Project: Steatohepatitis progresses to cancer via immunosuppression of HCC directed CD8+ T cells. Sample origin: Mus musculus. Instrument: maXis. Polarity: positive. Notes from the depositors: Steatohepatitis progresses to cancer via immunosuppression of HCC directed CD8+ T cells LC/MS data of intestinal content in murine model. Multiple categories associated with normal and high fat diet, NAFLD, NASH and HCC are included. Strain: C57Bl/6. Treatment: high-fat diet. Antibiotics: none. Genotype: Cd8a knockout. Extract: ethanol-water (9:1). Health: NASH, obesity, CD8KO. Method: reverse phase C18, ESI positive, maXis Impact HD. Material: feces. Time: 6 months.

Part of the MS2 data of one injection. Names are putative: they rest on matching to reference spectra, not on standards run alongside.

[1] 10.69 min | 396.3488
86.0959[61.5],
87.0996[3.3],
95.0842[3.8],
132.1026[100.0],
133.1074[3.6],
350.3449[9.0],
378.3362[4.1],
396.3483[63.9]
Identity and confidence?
[M+H]+ of FA 18:1 amide of leucine, C24H45NO3; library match, given at the level the spectrum supports. Belongs to N-acyl amide.
Fragment ions: m/z 86.0959 C5H12N+; m/z 132.1026 C6H14NO2+; m/z 350.3449 C23H44NO+ loss of CH2O2; m/z 396.3483 C24H46NO3+ (precursor)

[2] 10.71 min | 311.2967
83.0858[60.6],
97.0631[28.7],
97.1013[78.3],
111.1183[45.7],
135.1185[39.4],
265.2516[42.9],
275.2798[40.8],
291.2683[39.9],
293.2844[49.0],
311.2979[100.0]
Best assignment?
Composition C20H39O2+; not identified further.
Fragment ions: m/z 83.0858 C6H11+; m/z 97.1013 C7H13+; m/z 111.1183 C8H15+; m/z 265.2516 C18H33O+ loss of C2H6O; m/z 293.2844 C20H37O+ loss of H2O; m/z 311.2979 C20H39O2+ (precursor)

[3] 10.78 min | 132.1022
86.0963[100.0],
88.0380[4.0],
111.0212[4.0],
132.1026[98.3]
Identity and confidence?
Composition C6H14NO2+; not identified further. Class: Carboxylic acids and derivatives. May be an in-source fragment.
Fragment ions: m/z 86.0963 C5H12N+ loss of CH2O2; m/z 132.1026 C6H14NO2+ (precursor)

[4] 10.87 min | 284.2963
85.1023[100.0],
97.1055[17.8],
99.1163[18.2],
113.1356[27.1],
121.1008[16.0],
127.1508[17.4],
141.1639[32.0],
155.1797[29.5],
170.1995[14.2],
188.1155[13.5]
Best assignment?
Composition C18H38NO+; not identified further.
Fragment ions: m/z 85.1023 C6H13+ loss of C12H25NO; m/z 99.1163 C7H15+ loss of C11H23NO; m/z 121.1008 C9H13+ loss of C9H25NO; m/z 141.1639 C10H21+ loss of C8H17NO; m/z 155.1797 C11H23+ loss of C7H15NO

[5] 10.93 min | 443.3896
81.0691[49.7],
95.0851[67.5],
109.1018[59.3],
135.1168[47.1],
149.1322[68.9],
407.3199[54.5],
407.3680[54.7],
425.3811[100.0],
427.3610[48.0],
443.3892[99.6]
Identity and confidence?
Composition C30H51O2+; not identified further.
Fragment ions: m/z 81.0691 C6H9+; m/z 95.0851 C7H11+; m/z 109.1018 C8H13+; m/z 135.1168 C10H15+; m/z 149.1322 C11H17+; m/z 407.3680 C30H47+ loss of 2 H2O; m/z 425.3811 C30H49O+ loss of H2O; m/z 427.3610 C29H47O2+ loss of CH4; m/z 443.3892 C30H51O2+ (precursor)

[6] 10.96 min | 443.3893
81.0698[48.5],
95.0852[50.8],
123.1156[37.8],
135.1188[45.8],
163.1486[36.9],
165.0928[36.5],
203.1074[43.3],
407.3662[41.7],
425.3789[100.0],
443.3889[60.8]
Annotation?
Composition C30H51O2+; not identified further. Class: Prenol lipids.
Fragment ions: m/z 81.0698 C6H9+; m/z 95.0852 C7H11+; m/z 163.1486 C12H19+; m/z 203.1074 C13H15O2+; m/z 407.3662 C30H47+ loss of 2 H2O; m/z 425.3789 C30H49O+ loss of H2O; m/z 443.3889 C30H51O2+ (precursor)

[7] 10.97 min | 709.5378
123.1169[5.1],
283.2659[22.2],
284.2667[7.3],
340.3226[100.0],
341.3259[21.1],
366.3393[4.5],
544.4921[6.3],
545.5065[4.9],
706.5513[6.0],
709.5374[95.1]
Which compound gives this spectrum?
No annotation.

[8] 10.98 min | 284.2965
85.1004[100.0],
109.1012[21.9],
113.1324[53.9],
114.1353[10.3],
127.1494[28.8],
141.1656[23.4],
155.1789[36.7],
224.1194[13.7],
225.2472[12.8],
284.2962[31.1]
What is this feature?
Composition C18H38NO+; not identified further.
Fragment ions: m/z 85.1004 C6H13+ loss of C12H25NO; m/z 109.1012 C8H13+ loss of C10H25NO; m/z 113.1324 C8H17+ loss of C10H21NO; m/z 127.1494 C9H19+ loss of C9H19NO; m/z 155.1789 C11H23+ loss of C7H15NO; m/z 284.2962 C18H38NO+ (precursor)

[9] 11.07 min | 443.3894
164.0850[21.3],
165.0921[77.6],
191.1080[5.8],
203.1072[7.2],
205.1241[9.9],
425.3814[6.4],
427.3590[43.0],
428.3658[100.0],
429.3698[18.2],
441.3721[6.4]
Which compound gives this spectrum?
Composition C30H51O2+; not identified further. Class: Prenol lipids.
Fragment ions: m/z 165.0921 C10H13O2+; m/z 191.1080 C12H15O2+; m/z 203.1072 C13H15O2+; m/z 205.1241 C13H17O2+; m/z 425.3814 C30H49O+ loss of H2O; m/z 427.3590 C29H47O2+ loss of CH4; m/z 428.3658 C29H48O2+•

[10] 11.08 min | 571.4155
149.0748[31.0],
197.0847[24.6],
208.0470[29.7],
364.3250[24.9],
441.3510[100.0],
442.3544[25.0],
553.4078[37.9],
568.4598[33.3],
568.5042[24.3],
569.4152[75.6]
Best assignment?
Not annotated.

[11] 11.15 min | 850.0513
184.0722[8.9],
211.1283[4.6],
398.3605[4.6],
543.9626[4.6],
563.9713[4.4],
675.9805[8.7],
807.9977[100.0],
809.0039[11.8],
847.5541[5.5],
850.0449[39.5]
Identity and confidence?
No confident match or formula.

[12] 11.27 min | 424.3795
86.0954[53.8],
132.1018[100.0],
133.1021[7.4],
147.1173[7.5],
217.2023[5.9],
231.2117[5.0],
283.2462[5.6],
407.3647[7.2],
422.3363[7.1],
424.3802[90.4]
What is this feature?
Ion C26H50NO3+, likely [M+H]+ of C26H49NO3; structure open. Class: Carboxylic acids and derivatives.
Fragment ions: m/z 86.0954 C5H12N+; m/z 132.1018 C6H14NO2+; m/z 133.1021 C10H13+; m/z 147.1173 C11H15+; m/z 231.2117 C17H27+ loss of C9H23NO3; m/z 424.3802 C26H50NO3+ (precursor)

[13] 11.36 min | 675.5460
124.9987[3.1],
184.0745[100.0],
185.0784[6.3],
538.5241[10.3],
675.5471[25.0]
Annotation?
Fragments are those of a sphingomyelin. Mass fits SM 32:1;O2, C37H75N2O6P, as [M+H]+. Sum composition; the individual chains are not resolved.
Fragment ions: m/z 184.0745 C5H15NO4P+; m/z 675.5471 C37H76N2O6P+ (precursor)

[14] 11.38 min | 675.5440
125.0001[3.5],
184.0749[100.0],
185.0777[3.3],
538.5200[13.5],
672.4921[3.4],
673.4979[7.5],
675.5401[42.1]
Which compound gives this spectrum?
Lipid: SM 32:1;O2 (C37H75N2O6P, [M+H]+).
Fragment ions: m/z 538.5200 C34H68NO3+ loss of C3H8NO3P; m/z 675.5401 C37H76N2O6P+ (precursor)

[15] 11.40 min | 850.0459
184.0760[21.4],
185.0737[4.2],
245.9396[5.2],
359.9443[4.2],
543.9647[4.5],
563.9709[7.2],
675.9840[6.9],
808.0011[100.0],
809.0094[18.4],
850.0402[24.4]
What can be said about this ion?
Not annotated.

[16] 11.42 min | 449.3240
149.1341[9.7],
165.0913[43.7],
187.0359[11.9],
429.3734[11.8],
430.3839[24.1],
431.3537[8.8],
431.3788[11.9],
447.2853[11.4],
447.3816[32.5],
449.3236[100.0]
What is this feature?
No confident match or formula.

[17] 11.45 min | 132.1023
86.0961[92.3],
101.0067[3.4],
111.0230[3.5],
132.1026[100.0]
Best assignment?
Ion C6H14NO2+, likely [M+H]+ of C6H13NO2; structure open. Class: Carboxylic acids and derivatives.
Structure candidates for C6H13NO2 [M+H]+, most likely first: Isoleucine, CCC(C)C(N)C(=O)O (30%); Leucine, CC(C)CC(N)C(=O)O (5%); not listed (65%)
Fragment ions: m/z 86.0961 C5H12N+ loss of CH2O2; m/z 132.1026 C6H14NO2+ (precursor)

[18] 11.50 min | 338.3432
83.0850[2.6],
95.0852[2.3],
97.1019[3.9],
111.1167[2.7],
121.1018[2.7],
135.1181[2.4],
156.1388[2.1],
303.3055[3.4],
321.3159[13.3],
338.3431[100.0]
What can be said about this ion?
FA 22:1 amide, C22H43NO, [M+H]+ (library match). Belongs to fatty acid amide.
Fragment ions: m/z 83.0850 C6H11+; m/z 95.0852 C7H11+; m/z 97.1019 C7H13+; m/z 111.1167 C8H15+; m/z 121.1018 C9H13+; m/z 135.1181 C10H15+; m/z 156.1388 C9H18NO+ loss of C13H26; m/z 303.3055 C22H39+ loss of H2O + NH3; m/z 321.3159 C22H41O+ loss of NH3; m/z 338.3431 C22H44NO+ (precursor)

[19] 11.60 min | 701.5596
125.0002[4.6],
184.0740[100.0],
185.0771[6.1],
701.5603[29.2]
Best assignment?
sphingomyelin; SM 34:2;O2; C39H77N2O6P; [M+H]+.
Fragment ions: m/z 125.0002 C2H6O4P+; m/z 184.0740 C5H15NO4P+; m/z 701.5603 C39H78N2O6P+ (precursor)

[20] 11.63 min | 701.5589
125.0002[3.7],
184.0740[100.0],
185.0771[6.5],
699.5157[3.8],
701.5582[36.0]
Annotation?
SM 34:2;O2, C39H77N2O6P, [M+H]+; sphingomyelin by its class-specific fragments.
Fragment ions: m/z 184.0740 C5H15NO4P+; m/z 701.5582 C39H78N2O6P+ (precursor)

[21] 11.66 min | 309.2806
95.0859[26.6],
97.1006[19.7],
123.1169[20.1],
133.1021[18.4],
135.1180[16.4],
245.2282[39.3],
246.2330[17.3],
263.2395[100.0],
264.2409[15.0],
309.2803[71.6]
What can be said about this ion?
Ion C20H37O2+, likely [M+H]+ of C20H36O2; structure open. Class: Fatty Acyls.
Fragment ions: m/z 95.0859 C7H11+; m/z 97.1006 C7H13+; m/z 123.1169 C9H15+ loss of C11H22O2; m/z 133.1021 C10H13+ loss of C10H24O2; m/z 135.1180 C10H15+ loss of C10H22O2; m/z 245.2282 C18H29+ loss of C2H8O2; m/z 263.2395 C18H31O+ loss of C2H6O; m/z 309.2803 C20H37O2+ (precursor)

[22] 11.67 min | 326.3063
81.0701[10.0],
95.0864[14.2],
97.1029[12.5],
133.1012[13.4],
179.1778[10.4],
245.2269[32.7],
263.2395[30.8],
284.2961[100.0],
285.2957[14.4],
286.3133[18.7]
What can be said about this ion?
Composition C20H40NO2+; not identified further.
Fragment ions: m/z 81.0701 C6H9+; m/z 95.0864 C7H11+; m/z 133.1012 C10H13+ loss of C10H27NO2; m/z 245.2269 C18H29+ loss of C2H11NO2; m/z 263.2395 C18H31O+ loss of C2H9NO; m/z 284.2961 C18H38NO+ loss of C2H2O

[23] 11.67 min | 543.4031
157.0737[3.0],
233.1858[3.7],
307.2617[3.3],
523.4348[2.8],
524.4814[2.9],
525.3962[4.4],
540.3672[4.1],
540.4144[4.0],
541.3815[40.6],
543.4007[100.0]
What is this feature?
Unknown.

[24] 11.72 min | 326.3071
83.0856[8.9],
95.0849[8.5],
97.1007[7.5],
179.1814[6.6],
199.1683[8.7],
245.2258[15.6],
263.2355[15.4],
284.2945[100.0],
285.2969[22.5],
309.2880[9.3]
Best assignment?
Composition C20H40NO2+; not identified further.
Fragment ions: m/z 83.0856 C6H11+; m/z 95.0849 C7H11+; m/z 97.1007 C7H13+; m/z 199.1683 C12H23O2+ loss of C8H17N; m/z 245.2258 C18H29+ loss of C2H11NO2; m/z 284.2945 C18H38NO+ loss of C2H2O

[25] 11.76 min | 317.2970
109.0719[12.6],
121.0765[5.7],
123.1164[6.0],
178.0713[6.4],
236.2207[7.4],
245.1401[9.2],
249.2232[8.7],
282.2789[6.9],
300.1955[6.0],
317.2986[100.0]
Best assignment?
No annotation.

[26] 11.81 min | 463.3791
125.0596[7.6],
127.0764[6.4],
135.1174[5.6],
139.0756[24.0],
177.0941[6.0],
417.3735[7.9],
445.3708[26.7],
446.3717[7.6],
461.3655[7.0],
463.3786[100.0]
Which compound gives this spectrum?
Ion formula probably C29H51O4+.
Fragment ions: m/z 125.0596 C7H9O2+; m/z 127.0764 C7H11O2+; m/z 135.1174 C10H15+; m/z 139.0756 C8H11O2+; m/z 417.3735 C28H49O2+ loss of CH2O2; m/z 445.3708 C29H49O3+ loss of H2O; m/z 463.3786 C29H51O4+ (precursor)

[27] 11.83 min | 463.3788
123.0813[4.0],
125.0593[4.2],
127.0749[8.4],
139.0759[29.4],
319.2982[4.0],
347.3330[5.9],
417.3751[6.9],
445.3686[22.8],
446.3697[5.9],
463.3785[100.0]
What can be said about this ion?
Composition C29H51O4+; not identified further.
Fragment ions: m/z 123.0813 C8H11O+; m/z 125.0593 C7H9O2+; m/z 127.0749 C7H11O2+; m/z 139.0759 C8H11O2+; m/z 319.2982 C22H39O+ loss of C7H12O3; m/z 347.3330 C24H43O+ loss of C5H8O3; m/z 417.3751 C28H49O2+ loss of CH2O2; m/z 445.3686 C29H49O3+ loss of H2O; m/z 463.3785 C29H51O4+ (precursor)

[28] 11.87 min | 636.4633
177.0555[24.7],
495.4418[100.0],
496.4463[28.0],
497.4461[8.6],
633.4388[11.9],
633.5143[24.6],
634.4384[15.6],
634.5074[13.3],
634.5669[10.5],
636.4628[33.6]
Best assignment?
phosphatidylethanolamine; PE 28:0; C33H66NO8P; [M+H]+.
Fragment ions: m/z 177.0555 C10H9O3+; m/z 495.4418 C31H59O4+ loss of C2H8NO4P; m/z 636.4628 C33H67NO8P+ (precursor)

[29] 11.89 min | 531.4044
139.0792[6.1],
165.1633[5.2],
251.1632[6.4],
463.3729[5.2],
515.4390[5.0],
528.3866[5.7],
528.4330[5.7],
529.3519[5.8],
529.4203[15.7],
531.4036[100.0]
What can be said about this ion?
Not annotated.

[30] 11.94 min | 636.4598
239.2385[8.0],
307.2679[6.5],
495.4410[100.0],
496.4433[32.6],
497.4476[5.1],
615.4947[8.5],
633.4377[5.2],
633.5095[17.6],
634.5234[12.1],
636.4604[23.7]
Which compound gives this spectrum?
Level 3: PE 28:0 | C33H66NO8P | [M+H]+.
Fragment ions: m/z 239.2385 C16H31O+; m/z 495.4410 C31H59O4+ loss of C2H8NO4P; m/z 636.4604 C33H67NO8P+ (precursor)

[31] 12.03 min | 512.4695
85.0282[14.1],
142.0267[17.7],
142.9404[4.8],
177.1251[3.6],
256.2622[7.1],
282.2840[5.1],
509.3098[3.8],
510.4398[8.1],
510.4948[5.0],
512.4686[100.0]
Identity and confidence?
Level 3: CAR 24:0 | C31H61NO4 | [M+H]+.
Fragment ions: m/z 85.0282 C4H5O2+; m/z 256.2622 C16H34NO+; m/z 512.4686 C31H62NO4+ (precursor)

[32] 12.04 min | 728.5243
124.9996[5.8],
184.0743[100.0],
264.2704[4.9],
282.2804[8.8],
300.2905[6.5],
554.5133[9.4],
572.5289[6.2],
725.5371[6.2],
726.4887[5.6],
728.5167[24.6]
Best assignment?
phosphatidylcholine; PC 32:3; C40H74NO8P; [M+H]+.
Fragment ions: m/z 124.9996 C2H6O4P+; m/z 184.0743 C5H15NO4P+; m/z 264.2704 C18H34N+; m/z 282.2804 C18H36NO+; m/z 300.2905 C18H38NO2+; m/z 554.5133 C34H68NO4+ loss of C6H7O4P; m/z 728.5167 C40H75NO8P+ (precursor)

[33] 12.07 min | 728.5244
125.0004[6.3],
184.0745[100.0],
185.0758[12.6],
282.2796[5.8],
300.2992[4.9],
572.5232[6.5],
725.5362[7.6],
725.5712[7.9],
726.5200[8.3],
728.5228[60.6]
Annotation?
Fragments are those of a phosphatidylcholine. Mass fits PC 32:3, C40H74NO8P, as [M+H]+.
Fragment ions: m/z 125.0004 C2H6O4P+; m/z 184.0745 C5H15NO4P+; m/z 282.2796 C18H36NO+; m/z 572.5232 C34H70NO5+ loss of C6H5O3P; m/z 728.5228 C40H75NO8P+ (precursor)

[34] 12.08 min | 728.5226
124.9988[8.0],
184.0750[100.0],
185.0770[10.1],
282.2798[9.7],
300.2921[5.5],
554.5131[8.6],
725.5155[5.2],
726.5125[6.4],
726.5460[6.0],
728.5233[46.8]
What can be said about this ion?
Fragments are those of a phosphatidylcholine. Mass fits PC 32:3, C40H74NO8P, as [M+H]+. Only the total of carbons and double bonds is known.
Fragment ions: m/z 282.2798 C18H36NO+; m/z 300.2921 C18H38NO2+; m/z 554.5131 C34H68NO4+ loss of C6H7O4P; m/z 728.5233 C40H75NO8P+ (precursor)

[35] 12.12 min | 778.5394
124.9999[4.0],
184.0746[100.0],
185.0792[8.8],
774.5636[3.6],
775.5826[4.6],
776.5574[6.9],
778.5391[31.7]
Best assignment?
phosphatidylcholine; PC 36:6; C44H76NO8P; [M+H]+.
Fragment ions: m/z 124.9999 C2H6O4P+; m/z 184.0746 C5H15NO4P+; m/z 778.5391 C44H77NO8P+ (precursor)

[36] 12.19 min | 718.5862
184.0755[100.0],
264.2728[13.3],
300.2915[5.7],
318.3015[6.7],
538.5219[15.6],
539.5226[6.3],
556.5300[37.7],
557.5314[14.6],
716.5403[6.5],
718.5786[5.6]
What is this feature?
Formula only (level 4): C40H79NO9, [M+H]+.
Fragment ions: m/z 184.0755 C12H10NO+; m/z 300.2915 C18H38NO2+; m/z 318.3015 C18H40NO3+; m/z 538.5219 C34H68NO3+ loss of C6H12O6; m/z 556.5300 C34H70NO4+ loss of C6H10O5; m/z 718.5786 C40H80NO9+ (precursor)

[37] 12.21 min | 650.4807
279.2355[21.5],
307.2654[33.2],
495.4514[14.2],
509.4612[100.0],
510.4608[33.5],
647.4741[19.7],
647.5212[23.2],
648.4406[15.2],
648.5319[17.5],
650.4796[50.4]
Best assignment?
PE 29:0, C34H68NO8P, [M+H]+; phosphatidylethanolamine by its class-specific fragments.
Fragment ions: m/z 307.2654 C20H35O2+; m/z 509.4612 C32H61O4+ loss of C2H8NO4P; m/z 650.4796 C34H69NO8P+ (precursor)

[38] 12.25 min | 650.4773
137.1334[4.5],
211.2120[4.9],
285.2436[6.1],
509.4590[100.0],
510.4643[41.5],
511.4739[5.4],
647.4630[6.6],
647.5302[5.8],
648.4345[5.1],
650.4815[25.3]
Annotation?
[M+H]+ of PE 29:0, C34H68NO8P (rule-based lipid annotation).
Fragment ions: m/z 137.1334 C10H17+; m/z 285.2436 C17H33O3+; m/z 509.4590 C32H61O4+ loss of C2H8NO4P; m/z 511.4739 C32H63O4+ loss of C2H6NO4P; m/z 650.4815 C34H69NO8P+ (precursor)
